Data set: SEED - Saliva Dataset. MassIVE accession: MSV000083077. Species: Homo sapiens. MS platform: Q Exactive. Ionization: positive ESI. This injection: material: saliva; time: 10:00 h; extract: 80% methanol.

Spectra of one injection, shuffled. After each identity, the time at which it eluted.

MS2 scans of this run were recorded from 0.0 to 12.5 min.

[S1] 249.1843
57.0704   12 = C4H9+, 58.0655   6, 81.0561   7
193.1222   65 = C12H17O2+ (loss of C4H8), 206.9523   6, 249.1844   100 = precursor
[S2] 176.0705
55.9349   5, 84.9596   1, 88.9686   5
97.0078   4, 106.9787   1, 106.9919   7
125.0024   24, 125.9606   4, 128.9507   22
130.0650   100 = C9H8N+ indolylmethyl (quinolinium), 131.0687   5, 135.9455   9
146.9615   23, 153.9559   6, 158.0031   5
158.9614   1, 166.0288   5, 176.0700   9 = precursor
[S3] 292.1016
60.0448   22 = C2H6NO+, 70.0653   26 = C4H8N+, 84.0444   18 = C4H6NO+
103.0388   14 = C4H7O3+, 121.0283   100 = C7H5O2+, 123.0440   13 = C7H7O2+
150.0552   12 = C8H8NO2+, 151.0388   25 = C8H7O3+, 166.0495   13 = C8H8NO3+
167.0338   53 = C8H7O4+, 179.0339   22 = C9H7O4+, 196.0601   14 = C9H10NO4+ (loss of C2H8O4)
197.0443   37 = C9H9O5+ (loss of C2H9NO3), 214.0710   15 = C9H12NO5+ (loss of C2H6O3), 232.0815   13 = C9H14NO6+ (loss of C2H4O2)
268.8904   41, 274.0913   30 = C11H16NO7+ (loss of H2O), 292.1016   11 = precursor
[S4] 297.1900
59.0494   5 = C3H7O+, 87.0442   5 = C4H7O2+, 89.0596   100 = C4H9O2+
110.0716   5, 133.0858   41 = C6H13O3+, 232.9286   18
250.9368   11
[S5] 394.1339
70.0653   68 = C4H8N+, 122.0602   17 = C7H8NO+, 134.0598   26 = C8H8NO+
136.0394   26 = C7H6NO2+, 138.0548   15 = C7H8NO2+, 150.0550   52 = C8H8NO2+
151.0390   23 = C8H7O3+, 178.0499   80 = C9H8NO3+, 179.0339   100 = C9H7O4+
182.0449   75 = C8H8NO4+, 196.0602   93 = C9H10NO4+, 220.0609   16
238.0708   52, 256.0817   25 = C11H14NO6+, 298.0918   32 = C13H16NO7+ (loss of C2H8O4)
316.1021   47 = C13H18NO8+ (loss of C2H6O3), 358.1119   40 = C15H20NO9+ (loss of 2 H2O), 376.1250   30 = C15H22NO10+ (loss of H2O)
[S6] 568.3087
70.0654   100 = C4H8N+, 86.0970   6 = C5H12N+, 98.0597   6 = C5H8NO+
127.0865   6 = C6H11N2O+, 155.0807   5 = C7H11N2O2+, 168.0766   17 = C7H10N3O2+
183.1480   6, 211.1448   20 = C11H19N2O2+, 220.1091   8
265.3008   5, 266.1129   37 = C12H16N3O4+, 283.1392   9
286.1746   22 = C11H22N6O3+•, 335.1715   5 = C16H23N4O4+, 363.1653   21 = C17H23N4O5+
382.3127   5, 383.2276   52 = C18H31N4O5+, 550.3045   6
[S7] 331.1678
58.9954   4 = C2H3S+, 69.0703   6 = C5H9+, 70.0655   3
76.0217   10 = C2H6NS+, 86.9900   4 = C3H3OS+, 93.0698   34 = C7H9+
95.0855   16 = C7H11+, 97.0649   5 = C6H9O+, 107.0854   48 = C8H11+
109.1012   9 = C8H13+, 116.0163   27 = C4H6NOS+, 135.1167   100 = C10H15+
136.1202   5, 144.0113   22 = C5H6NO2S+, 153.1274   15 = C10H17O+
162.0219   68 = C5H8NO3S+, 167.0887   3, 179.0482   13

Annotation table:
S1 (249.1843): C16H25O2+; most likely C16H24O2 as [M+H]+. No structure assigned. It comes off at 375 s.
Ranked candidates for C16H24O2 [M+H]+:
  3',5'-Bis(tert-butyl)-4'-hydroxyacetophenone, CC(=O)c1cc(C(C)(C)C)c(O)c(C(C)(C)C)c1 0.23
  4-tert-butyl-3-methoxy-2-(3-methylbut-2-enyl)phenol, COc1c(C(C)(C)C)ccc(O)c1CC=C(C)C 0.11
  none of these 0.66
S2 (176.0705): [M+H]+ of C10H9NO2: Indole-3-acetic acid, O=C(O)Cc1c[nH]c2ccccc12. Class: Indoles and derivatives. It comes off at 187 s.
Ranked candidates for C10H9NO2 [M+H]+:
  Indole-3-acetic acid, O=C(O)Cc1c[nH]c2ccccc12 0.90
  none of these 0.10
S3 (292.1016): Composition C11H18NO8+; not identified further. It comes off at 20 s.
S4 (297.1900): C13H29O7+; most likely C13H28O7 as [M+H]+. No structure assigned. Class: Organooxygen compounds. It comes off at 137 s.
Ranked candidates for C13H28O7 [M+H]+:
  OCCCOCCOCCOCCOCCOCCO 0.14
  hexaethylene glycol monomethyl ether, COCCOCCOCCOCCOCCOCCO 0.12
  CC(CO)OCCOCCOCCOCCOCCO (in silico) 0.08
  CC(O)COCCOCCOCCOCCOCCO 0.07
  none of these 0.59
S5 (394.1339): Composition C15H24NO11+; not identified further. It comes off at 38 s.
S6 (568.3087): C25H42N7O8+; most likely C25H41N7O8 as [M+H]+. No structure assigned. Class: Polypeptides. It comes off at 130 s.
S7 (331.1678): Composition C15H27N2O4S+; not identified further. Class: Carboxylic acids and derivatives. It comes off at 134 s.
